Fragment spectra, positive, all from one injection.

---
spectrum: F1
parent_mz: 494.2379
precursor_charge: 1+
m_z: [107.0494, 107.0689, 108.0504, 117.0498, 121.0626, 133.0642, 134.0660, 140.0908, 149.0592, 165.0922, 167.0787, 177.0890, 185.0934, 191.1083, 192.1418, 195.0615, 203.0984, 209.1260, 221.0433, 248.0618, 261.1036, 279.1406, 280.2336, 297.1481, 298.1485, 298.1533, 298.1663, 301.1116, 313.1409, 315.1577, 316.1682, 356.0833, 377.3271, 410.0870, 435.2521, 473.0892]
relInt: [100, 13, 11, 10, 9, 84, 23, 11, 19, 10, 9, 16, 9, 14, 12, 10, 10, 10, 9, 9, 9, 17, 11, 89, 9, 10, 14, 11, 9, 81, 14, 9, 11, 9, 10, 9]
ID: Characteristic ions: 107.0494 hydroxybenzyl. Level 3: C25H32O9 | [M+NH4]+ | 1,7-bis(4-hydroxyphenyl)-5-[(2R,3R,4S,5S,6R)-3,4,5-trihydroxy-6-(hydroxymethyl)oxan-2-yl]oxyheptan-3-one or isomer | O=C(CCc1ccc(O)cc1)CC(CCc1ccc(O)cc1)OC1OC(CO)C(O)C(O)C1O. RT = 3.3 min

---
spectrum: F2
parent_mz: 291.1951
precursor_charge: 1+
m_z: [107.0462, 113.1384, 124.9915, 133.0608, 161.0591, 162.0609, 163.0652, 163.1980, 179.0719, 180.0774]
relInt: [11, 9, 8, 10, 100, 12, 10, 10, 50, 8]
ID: [M+H]+ of Octinoxate (C18H26O3); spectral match. CCCCC(CC)COC(=O)C=Cc1ccc(OC)cc1 Isomers are not excluded. RT = 7.4 min

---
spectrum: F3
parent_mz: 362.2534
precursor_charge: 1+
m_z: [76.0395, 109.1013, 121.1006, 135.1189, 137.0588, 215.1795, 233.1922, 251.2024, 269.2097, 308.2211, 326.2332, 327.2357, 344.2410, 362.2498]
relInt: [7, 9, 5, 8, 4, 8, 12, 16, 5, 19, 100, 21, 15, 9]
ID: C18H36NO6+; most likely C18H35NO6 as [M+H]+. No structure assigned. Likely class: Carboxylic acids and derivatives. Estimated probability 0.96. RT = 3.3 min.
Structure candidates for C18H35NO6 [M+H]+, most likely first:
O=C(O)CNC(=O)CCCCCCCC(O)C(O)CCCCCCO (in silico) 0.17
none of these 0.83

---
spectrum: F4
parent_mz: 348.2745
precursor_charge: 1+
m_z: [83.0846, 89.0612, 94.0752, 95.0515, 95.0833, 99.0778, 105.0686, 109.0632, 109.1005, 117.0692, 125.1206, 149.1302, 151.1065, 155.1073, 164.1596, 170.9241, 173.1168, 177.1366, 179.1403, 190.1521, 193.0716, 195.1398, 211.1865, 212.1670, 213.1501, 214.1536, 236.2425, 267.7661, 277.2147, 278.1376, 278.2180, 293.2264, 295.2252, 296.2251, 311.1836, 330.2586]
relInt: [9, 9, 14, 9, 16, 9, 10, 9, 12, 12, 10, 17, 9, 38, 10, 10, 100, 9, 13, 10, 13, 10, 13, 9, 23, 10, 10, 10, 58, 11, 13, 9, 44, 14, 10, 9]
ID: Ion formula C18H38NO5+; adduct and structure open. Estimated probability 0.96. RT = 4.3 min

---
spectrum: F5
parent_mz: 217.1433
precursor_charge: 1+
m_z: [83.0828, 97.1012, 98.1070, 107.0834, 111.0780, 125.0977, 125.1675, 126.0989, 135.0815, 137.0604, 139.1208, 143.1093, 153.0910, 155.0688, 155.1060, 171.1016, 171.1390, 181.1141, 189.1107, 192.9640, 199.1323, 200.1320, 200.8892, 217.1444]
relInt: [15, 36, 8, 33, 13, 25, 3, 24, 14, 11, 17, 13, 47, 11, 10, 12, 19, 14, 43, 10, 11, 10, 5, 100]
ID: C11H21O4+; most likely C11H20O4 as [M+H]+. No structure assigned. Estimated probability 0.93. RT = 4.4 min.
Structure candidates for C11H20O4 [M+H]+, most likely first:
azelaic acid monoethyl ester, CCOC(=O)CCCCCCCC(=O)O 0.52
none of these 0.48

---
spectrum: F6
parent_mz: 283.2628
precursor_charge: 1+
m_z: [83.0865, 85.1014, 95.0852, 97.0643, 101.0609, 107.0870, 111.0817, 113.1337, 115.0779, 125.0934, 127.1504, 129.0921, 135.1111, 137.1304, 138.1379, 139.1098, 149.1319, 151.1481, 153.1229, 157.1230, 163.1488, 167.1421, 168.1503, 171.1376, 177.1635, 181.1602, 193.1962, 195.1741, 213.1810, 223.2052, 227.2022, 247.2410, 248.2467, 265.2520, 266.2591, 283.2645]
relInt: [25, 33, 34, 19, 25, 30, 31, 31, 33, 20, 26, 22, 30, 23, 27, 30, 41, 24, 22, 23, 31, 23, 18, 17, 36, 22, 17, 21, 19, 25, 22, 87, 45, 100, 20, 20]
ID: Fragments: 265.2520 C18H33O+, 247.2410 C18H31+, 149.1319 C11H17+, 95.0852 C7H11+. Ion formula C18H35O2+; adduct and structure open. Estimated probability 0.99. RT = 8.0 min

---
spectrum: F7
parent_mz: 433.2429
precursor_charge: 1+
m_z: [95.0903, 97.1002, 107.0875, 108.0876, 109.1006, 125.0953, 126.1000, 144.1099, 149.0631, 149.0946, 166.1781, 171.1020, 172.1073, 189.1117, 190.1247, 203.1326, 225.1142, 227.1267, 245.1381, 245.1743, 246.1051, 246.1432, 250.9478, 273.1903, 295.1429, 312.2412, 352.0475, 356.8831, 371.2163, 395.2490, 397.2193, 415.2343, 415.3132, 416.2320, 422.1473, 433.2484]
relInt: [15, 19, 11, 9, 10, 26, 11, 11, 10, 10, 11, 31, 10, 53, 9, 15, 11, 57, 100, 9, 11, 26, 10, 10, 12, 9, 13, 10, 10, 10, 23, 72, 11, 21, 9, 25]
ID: Fragment formulas: 415.2343 C21H35O8+, 245.1381 C12H21O5+. Tentative composition C21H37O9+. RT = 4.4 min

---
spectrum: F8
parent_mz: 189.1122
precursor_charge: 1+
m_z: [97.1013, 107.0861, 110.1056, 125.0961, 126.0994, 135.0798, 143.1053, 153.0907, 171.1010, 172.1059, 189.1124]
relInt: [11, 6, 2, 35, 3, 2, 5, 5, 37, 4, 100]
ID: Neutral losses: H2O (water) to 171.1010. Neutral formula C9H16O4 ([M+H]+); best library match Azelaic acid, SMILES O=C(O)CCCCCCCC(=O)O. Shorthand FA 9:1;O2. RT = 3.2 min

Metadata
Species: Homo sapiens
Acquired on: maXis
This injection: time: week 8.5; method: C18 positive ESI, maXis Q-TOF; treatment: personal products resumed; material: skin swab, Face; clinical group: healthy
Dataset: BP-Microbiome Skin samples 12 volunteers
